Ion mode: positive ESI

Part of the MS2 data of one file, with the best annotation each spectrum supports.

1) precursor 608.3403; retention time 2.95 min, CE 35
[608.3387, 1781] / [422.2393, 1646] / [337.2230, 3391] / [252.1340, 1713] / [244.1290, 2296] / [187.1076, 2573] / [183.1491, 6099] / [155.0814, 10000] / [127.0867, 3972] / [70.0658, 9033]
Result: C28H46N7O8+; most likely C28H45N7O8 as [M+H]+. No structure assigned.

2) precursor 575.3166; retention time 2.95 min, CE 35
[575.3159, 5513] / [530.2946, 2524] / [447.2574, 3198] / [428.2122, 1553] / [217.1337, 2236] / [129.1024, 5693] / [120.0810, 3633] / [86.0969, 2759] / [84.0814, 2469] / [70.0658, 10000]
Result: C26H44N6NaO7+; most likely C26H44N6O7 as [M+Na]+. No structure assigned.
Ranked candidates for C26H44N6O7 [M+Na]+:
  CC(C)CC(N)C(=O)N1CCCC1C(=O)NC(C(=O)N1CCCC1C(=O)NC(CCC(N)=O)C(=O)O)C(C)C, p=30%
  CCC(C)C(N)C(=O)N1CCCC1C(=O)NC(C(=O)N1CCCC1C(=O)NC(CCC(N)=O)C(=O)O)C(C)C (in silico), p=5%
  not listed, p=65%

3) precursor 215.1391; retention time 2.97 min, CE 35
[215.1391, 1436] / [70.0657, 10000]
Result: Ion formula C10H19N2O3+; adduct and structure open. Class: Carboxylic acids and derivatives. May be an in-source fragment.

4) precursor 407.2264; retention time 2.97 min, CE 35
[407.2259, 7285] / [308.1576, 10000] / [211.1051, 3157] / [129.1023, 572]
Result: C18H32N4NaO5+; most likely C18H32N4O5 as [M+Na]+. No structure assigned.
Ranked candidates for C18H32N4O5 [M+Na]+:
  CCC(C)C(N)C(=O)NCC(=O)N1CCCC1C(=O)NC(C(=O)O)C(C)C (in silico), p=12%
  CC(C)CC(N)C(=O)NCC(=O)N1CCCC1C(=O)NC(C(=O)O)C(C)C (in silico), p=12%
  not listed, p=76%

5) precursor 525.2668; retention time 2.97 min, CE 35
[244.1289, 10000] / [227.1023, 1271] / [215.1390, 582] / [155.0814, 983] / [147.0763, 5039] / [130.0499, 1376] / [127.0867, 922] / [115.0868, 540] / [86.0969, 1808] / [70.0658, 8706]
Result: Ion formula C23H37N6O8+; adduct and structure open.

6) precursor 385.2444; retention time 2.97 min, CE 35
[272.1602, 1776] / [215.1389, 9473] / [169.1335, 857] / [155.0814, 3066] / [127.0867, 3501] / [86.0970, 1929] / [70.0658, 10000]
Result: C18H33N4O5+; most likely C18H32N4O5 as [M+H]+. No structure assigned. Class: Polypeptides.
Ranked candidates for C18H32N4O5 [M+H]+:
  CC(C)CC(N)C(=O)NCC(=O)N1CCCC1C(=O)NC(C(=O)O)C(C)C (in silico), p=11%
  CCC(C)C(N)C(=O)NCC(=O)N1CCCC1C(=O)NC(C(=O)O)C(C)C (in silico), p=9%
  not listed, p=80%

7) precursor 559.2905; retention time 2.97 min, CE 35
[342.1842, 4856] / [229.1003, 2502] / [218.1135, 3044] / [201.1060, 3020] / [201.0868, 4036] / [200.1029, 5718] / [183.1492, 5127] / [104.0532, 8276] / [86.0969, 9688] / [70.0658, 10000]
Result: C24H43N6O7S+; most likely C24H42N6O7S as [M+H]+. No structure assigned.
Ranked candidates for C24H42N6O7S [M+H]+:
  CCC(C)C(NC(=O)C1CCCN1C(=O)C(N)CCSC)C(=O)NC(CCC(N)=O)C(=O)NC(C)C(=O)O, p=29%
  CSCCC(N)C(=O)N1CCCC1C(=O)NC(CC(C)C)C(=O)NC(CCC(N)=O)C(=O)NC(C)C(=O)O (in silico), p=5%
  not listed, p=66%

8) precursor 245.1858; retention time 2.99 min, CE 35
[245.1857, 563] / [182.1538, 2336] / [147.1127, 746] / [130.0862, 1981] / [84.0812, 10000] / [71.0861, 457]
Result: Main product ions: 182.1538 C11H20NO+, 130.0862 C6H12NO2+, 84.0812 C5H10N+. C12H25N2O3+; most likely C12H24N2O3 as [M+H]+. No structure assigned.
Ranked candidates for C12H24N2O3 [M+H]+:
  2-amino-6-(hexanoylamino)hexanoic acid, CCCCCC(=O)NCCCCC(N)C(=O)O, p=19%
  6-amino-2-(hexanoylamino)hexanoic acid, CCCCCC(=O)NC(CCCCN)C(=O)O, p=14%
  not listed, p=67%

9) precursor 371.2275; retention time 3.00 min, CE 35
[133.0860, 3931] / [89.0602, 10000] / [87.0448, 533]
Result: [M+H]+ of C16H34O9: Octaethylene glycol, OCCOCCOCCOCCOCCOCCOCCOCCO.
Ranked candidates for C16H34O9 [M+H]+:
  Octaethylene glycol, OCCOCCOCCOCCOCCOCCOCCOCCO, p=91%
  not listed, p=9%

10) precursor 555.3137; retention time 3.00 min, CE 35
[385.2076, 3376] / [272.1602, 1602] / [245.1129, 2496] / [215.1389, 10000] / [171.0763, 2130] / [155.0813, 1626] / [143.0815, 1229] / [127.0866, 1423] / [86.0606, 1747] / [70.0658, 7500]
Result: Fragments: 385.2076 C17H29N4O6+, 245.1129 C10H17N2O5+, 215.1389 C10H19N2O3+, 70.0658 C4H8N+. C25H43N6O8+; most likely C25H42N6O8 as [M+H]+. No structure assigned.

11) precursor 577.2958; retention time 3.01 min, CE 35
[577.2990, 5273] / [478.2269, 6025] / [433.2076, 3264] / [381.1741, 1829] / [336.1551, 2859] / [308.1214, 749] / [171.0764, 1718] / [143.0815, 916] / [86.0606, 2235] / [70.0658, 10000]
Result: C25H42N6NaO8+; most likely C25H42N6O8 as [M+Na]+. No structure assigned. This ion alone may not settle the call.

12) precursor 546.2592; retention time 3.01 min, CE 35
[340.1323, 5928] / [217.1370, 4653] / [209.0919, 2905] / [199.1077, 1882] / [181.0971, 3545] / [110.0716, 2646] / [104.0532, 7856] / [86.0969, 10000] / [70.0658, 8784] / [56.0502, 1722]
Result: Main product ions: 104.0532 C4H10NS+, 86.0969 C5H12N+, 70.0658 C4H8N+. C23H40N5O8S+; most likely C23H39N5O8S as [M+H]+. No structure assigned.
Ranked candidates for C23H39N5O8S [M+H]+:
  CSCCC(NC(=O)C1CCCN1C(=O)C(N)CCC(=O)O)C(=O)NC(CC(C)C)C(=O)NCC(=O)O (in silico), p=12%
  CCC(C)C(NC(=O)C(CCSC)NC(=O)C1CCCN1C(=O)C(N)CCC(=O)O)C(=O)NCC(=O)O (in silico), p=4%
  not listed, p=84%

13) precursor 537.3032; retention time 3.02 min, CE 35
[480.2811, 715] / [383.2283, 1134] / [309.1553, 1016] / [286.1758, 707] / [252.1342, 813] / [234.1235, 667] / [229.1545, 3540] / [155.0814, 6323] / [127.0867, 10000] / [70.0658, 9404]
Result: Main product ions: 383.2283 C18H31N4O5+, 309.1553 C14H21N4O4+, 229.1545 C11H21N2O3+, 155.0814 C7H11N2O2+, 127.0867 C6H11N2O+, 70.0658 C4H8N+. C25H41N6O7+; most likely C25H40N6O7 as [M+H]+. No structure assigned.

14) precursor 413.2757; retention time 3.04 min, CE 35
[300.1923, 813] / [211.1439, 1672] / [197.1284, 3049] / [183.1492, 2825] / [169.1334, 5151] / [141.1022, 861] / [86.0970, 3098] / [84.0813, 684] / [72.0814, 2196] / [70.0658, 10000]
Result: C20H37N4O5+; most likely C20H36N4O5 as [M+H]+. No structure assigned. Class: Polypeptides.
Ranked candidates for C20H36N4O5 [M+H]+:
  CC(C)C(NC(=O)C(NC(=O)C(NC(=O)C1CCCN1)C(C)C)C(C)C)C(=O)O (in silico), p=20%
  not listed, p=80%

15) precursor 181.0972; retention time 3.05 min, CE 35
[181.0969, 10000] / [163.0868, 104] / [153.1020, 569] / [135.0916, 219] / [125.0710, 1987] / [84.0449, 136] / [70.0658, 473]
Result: Ion formula C9H13N2O2+; adduct and structure open. Possibly an in-source product of 12.

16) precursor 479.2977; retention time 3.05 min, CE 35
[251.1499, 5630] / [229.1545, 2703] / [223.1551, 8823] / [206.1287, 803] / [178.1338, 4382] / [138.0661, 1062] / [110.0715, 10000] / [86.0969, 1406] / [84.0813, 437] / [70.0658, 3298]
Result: Assigned ions: 251.1499 C12H19N4O2+, 178.1338 C10H16N3+, 110.0715 C5H8N3+, 70.0658 C4H8N+. Ion formula C23H39N6O5+; adduct and structure open.

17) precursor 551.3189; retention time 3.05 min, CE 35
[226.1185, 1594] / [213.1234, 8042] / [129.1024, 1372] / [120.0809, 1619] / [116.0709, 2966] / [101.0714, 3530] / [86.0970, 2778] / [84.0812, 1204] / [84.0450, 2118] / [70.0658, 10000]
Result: Fragments: 213.1234 C10H17N2O3+, 116.0709 C5H10NO2+, 101.0714 C4H9N2O+, 70.0658 C4H8N+. C26H43N6O7+; most likely C26H42N6O7 as [M+H]+. No structure assigned. Class: Polypeptides.
Ranked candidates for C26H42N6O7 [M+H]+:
  CC(C)CC(NC(=O)C1CCCN1C(=O)C(N)CCC(N)=O)C(=O)N1CCCC1C(=O)N1CCCC1C(=O)O (in silico), p=8%
  CCC(C)C(NC(=O)C(CCC(N)=O)NC(=O)C1CCCN1)C(=O)N1CCCC1C(=O)N1CCCC1C(=O)O (in silico), p=3%
  CCC(C)C(NC(=O)C1CCCN1C(=O)C(N)CCC(N)=O)C(=O)N1CCCC1C(=O)N1CCCC1C(=O)O (in silico), p=3%
  not listed, p=86%

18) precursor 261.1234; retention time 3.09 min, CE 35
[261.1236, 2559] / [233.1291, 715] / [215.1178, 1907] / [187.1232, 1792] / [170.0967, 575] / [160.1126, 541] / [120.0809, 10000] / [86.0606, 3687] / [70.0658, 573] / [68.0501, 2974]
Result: Peaks explained: 120.0809 C8H10N+, 86.0606 C4H8NO+. Ion formula C14H17N2O3+; adduct and structure open.

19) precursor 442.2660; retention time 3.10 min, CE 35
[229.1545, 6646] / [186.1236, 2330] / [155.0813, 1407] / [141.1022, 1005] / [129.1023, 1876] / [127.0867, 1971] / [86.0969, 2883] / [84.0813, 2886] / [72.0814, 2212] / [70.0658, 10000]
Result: C20H36N5O6+; most likely C20H35N5O6 as [M+H]+. No structure assigned.
Ranked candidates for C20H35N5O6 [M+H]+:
  CCC(C)C(NC(=O)C1CCCN1C(=O)C(NC(=O)C(N)CC(N)=O)C(C)C)C(=O)O (in silico), p=10%
  CC(C)CC(NC(=O)C1CCCN1C(=O)C(NC(=O)C(N)CC(N)=O)C(C)C)C(=O)O (in silico), p=5%
  not listed, p=85%

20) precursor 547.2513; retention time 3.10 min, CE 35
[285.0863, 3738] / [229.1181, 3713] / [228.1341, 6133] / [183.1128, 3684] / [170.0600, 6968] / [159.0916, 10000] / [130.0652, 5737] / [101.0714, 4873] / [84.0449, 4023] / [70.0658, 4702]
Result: C25H35N6O8+; most likely C25H34N6O8 as [M+H]+. No structure assigned.
Ranked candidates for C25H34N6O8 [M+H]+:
  CC(C)C(NC(=O)C(CCC(N)=O)NC(=O)C(CC(=O)O)NC(=O)C(N)Cc1c[nH]c2ccccc12)C(=O)O (in silico), p=22%
  not listed, p=78%

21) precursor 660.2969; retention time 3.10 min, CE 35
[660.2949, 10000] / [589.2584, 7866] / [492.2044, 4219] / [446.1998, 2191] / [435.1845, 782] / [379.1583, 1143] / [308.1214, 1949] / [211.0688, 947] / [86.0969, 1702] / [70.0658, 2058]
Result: Peaks explained: 589.2584 C25H38N6NaO9+, 86.0969 C5H12N+, 70.0658 C4H8N+. C28H43N7NaO10+; most likely C28H43N7O10 as [M+Na]+. No structure assigned.

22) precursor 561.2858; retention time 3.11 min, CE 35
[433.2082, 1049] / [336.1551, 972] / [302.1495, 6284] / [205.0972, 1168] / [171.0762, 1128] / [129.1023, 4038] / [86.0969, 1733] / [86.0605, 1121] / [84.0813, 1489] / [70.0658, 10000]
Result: Peaks explained: 129.1023 C6H13N2O+, 86.0969 C5H12N+, 84.0813 C5H10N+, 70.0658 C4H8N+. C27H41N6O5S+; most likely C27H40N6O5S as [M+H]+. No structure assigned.
Ranked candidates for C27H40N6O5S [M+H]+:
  CSCCC(N)C(=O)NC(CCCCN)C(=O)N1CCCC1C(=O)NC(Cc1c[nH]c2ccccc12)C(=O)O (in silico), p=19%
  not listed, p=81%

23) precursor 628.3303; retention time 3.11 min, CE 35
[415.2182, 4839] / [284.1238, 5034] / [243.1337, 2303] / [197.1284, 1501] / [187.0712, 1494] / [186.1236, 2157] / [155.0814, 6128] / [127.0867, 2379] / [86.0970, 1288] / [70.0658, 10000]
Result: Fragment formulas: 155.0814 C7H11N2O2+, 70.0658 C4H8N+. C27H46N7O10+; most likely C27H45N7O10 as [M+H]+. No structure assigned. Class: Carboxylic acids and derivatives.

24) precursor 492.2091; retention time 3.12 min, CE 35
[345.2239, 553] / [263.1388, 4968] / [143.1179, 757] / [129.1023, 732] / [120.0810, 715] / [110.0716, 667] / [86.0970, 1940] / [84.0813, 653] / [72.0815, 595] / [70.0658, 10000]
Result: Assigned ions: 263.1388 C14H19N2O3+, 86.0970 C5H12N+, 70.0658 C4H8N+. C22H30N5O8+; most likely C22H29N5O8 as [M+H]+. No structure assigned.
Ranked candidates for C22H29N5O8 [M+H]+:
  NC(=O)CC(N)C(=O)NC(CC(=O)O)C(=O)N1CCCC1C(=O)NC(Cc1ccccc1)C(=O)O (in silico), p=7%
  NC(=O)CC(NC(=O)C(N)CC(=O)O)C(=O)N1CCCC1C(=O)NC(Cc1ccccc1)C(=O)O (in silico), p=4%
  not listed, p=89%

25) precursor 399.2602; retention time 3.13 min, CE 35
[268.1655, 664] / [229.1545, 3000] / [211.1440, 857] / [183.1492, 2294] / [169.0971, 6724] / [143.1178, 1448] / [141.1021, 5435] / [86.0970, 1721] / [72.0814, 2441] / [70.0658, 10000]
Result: Fragment formulas: 169.0971 C8H13N2O2+, 141.1021 C7H13N2O+, 70.0658 C4H8N+. C19H35N4O5+; most likely C19H34N4O5 as [M+H]+. No structure assigned. Class: Polypeptides.
Ranked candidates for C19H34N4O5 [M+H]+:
  CC(C)CC(NC(=O)C(NC(=O)C1CCCN1C(=O)C(C)N)C(C)C)C(=O)O (in silico), p=10%
  CCC(C)C(NC(=O)C(NC(=O)C1CCCN1C(=O)C(C)N)C(C)C)C(=O)O (in silico), p=5%
  not listed, p=85%

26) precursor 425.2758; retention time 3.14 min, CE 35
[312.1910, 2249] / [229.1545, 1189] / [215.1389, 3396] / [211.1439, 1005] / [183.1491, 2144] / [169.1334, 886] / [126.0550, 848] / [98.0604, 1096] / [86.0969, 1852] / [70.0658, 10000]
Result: Main product ions: 215.1389 C10H19N2O3+, 183.1491 C10H19N2O+, 86.0969 C5H12N+, 70.0658 C4H8N+. C21H37N4O5+; most likely C21H36N4O5 as [M+H]+. No structure assigned.
Ranked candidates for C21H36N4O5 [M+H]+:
  CCC(C)C(N)C(=O)N1CCCC1C(=O)N1CCCC1C(=O)NC(C(=O)O)C(C)C (in silico), p=12%
  CC(C)CC(N)C(=O)N1CCCC1C(=O)N1CCCC1C(=O)NC(C(=O)O)C(C)C (in silico), p=6%
  not listed, p=82%

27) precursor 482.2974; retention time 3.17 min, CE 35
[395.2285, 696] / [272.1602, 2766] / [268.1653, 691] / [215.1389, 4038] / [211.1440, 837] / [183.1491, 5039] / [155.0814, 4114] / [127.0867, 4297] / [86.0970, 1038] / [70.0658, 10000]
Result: C23H40N5O6+; most likely C23H39N5O6 as [M+H]+. No structure assigned.
Ranked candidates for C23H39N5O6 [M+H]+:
  CC(C)CC(NC(=O)C1CCCN1)C(=O)NCC(=O)N1CCCC1C(=O)NC(C(=O)O)C(C)C (in silico), p=10%
  CCC(C)C(NC(=O)C1CCCN1)C(=O)NCC(=O)N1CCCC1C(=O)NC(C(=O)O)C(C)C (in silico), p=6%
  not listed, p=84%

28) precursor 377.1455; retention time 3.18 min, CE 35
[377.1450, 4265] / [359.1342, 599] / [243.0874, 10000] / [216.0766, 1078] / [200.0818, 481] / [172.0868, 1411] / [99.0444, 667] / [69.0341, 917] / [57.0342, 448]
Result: [M+H]+ of Riboflavin (C17H20N4O6); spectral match. Cc1cc2nc3c(O)nc(=O)nc-3n(CC(O)C(O)C(O)CO)c2cc1C

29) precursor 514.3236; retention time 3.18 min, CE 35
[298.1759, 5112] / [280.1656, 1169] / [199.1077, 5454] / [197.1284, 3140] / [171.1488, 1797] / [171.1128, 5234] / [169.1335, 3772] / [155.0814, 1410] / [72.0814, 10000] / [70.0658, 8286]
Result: Fragment formulas: 72.0814 C4H10N+, 70.0658 C4H8N+. C24H44N5O7+; most likely C24H43N5O7 as [M+H]+. No structure assigned. Class: Polypeptides.
Ranked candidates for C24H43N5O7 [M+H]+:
  CC(C)C(NC(=O)C(NC(=O)C(NC(=O)C1CCCN1C(=O)C(N)C(C)O)C(C)C)C(C)C)C(=O)O (in silico), p=22%
  not listed, p=78%

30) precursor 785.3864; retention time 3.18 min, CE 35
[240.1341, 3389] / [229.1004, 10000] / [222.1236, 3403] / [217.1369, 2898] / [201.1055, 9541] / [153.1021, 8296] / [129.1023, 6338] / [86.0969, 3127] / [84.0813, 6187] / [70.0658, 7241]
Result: C34H57N8O11S+; most likely C34H56N8O11S as [M+H]+. No structure assigned. Class: Polypeptides.
